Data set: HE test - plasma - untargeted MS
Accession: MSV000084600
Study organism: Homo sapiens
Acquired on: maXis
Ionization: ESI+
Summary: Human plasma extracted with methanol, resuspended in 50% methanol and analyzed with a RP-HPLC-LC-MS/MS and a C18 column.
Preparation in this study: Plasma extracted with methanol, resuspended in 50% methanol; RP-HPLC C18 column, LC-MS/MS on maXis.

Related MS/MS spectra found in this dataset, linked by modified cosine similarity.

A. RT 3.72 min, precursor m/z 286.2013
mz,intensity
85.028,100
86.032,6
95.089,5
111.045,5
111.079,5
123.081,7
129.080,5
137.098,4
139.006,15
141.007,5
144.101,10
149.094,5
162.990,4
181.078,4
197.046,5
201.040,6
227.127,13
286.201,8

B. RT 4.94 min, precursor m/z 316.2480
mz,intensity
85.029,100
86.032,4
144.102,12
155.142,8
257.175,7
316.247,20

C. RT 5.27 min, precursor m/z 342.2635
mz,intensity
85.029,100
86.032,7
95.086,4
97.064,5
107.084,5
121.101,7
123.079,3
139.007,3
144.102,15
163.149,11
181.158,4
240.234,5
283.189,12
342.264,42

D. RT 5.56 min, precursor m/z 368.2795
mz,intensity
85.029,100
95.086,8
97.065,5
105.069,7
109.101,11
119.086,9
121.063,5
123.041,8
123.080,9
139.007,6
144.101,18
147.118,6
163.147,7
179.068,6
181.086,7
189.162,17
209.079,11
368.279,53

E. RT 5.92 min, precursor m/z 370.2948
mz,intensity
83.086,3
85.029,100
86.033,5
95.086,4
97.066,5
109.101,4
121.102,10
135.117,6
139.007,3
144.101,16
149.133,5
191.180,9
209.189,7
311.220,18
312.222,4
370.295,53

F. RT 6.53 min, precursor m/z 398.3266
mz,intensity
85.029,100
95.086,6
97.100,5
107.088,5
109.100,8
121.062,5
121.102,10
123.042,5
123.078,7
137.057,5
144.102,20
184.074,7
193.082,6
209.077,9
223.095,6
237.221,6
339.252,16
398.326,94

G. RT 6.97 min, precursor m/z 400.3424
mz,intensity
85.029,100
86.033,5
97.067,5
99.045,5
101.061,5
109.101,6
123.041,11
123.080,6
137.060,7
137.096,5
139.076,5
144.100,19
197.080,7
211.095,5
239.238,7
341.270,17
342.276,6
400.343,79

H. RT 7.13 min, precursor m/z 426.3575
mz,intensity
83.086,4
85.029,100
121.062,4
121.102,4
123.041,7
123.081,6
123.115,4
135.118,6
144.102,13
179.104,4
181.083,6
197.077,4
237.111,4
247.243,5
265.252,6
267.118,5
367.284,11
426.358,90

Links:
E = C +C2H4 (28.031)
H = E +C4H8 (56.063)
E = D +H2 (2.015)
E = B +C4H6 (54.047)
F = E +C2H4 (28.032)
G = E +C2H6 (30.048)
C = A +C4H8 (56.062)

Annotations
E: Level 3: CAR 14:1 | C21H39NO4 | [M+H]+.
C: [M+H]+ of CAR 12:1, C19H35NO4 (rule-based lipid annotation).
H: Level 3: CAR 18:1 | C25H47NO4 | [M+H]+.
D: Level 3: CAR 14:2 | C21H37NO4 | [M+H]+.
B: CAR 10:0, C17H33NO4, [M+H]+; acylcarnitine by its class-specific fragments.
F: Fragments are those of a acylcarnitine. Mass fits CAR 16:1, C23H43NO4, as [M+H]+. Double-bond position and branching are not determined.
G: Composition C23H46NO4+; not identified further. Class: Fatty Acyls. (p = 0.99)
A: Main product ions: 227.127 C12H19O4+, 144.101 C7H14NO2+, 85.028 C4H5O2+. Level 3: CAR 8:1 | C15H27NO4 | [M+H]+. The chain is known only by its carbons and double bonds.
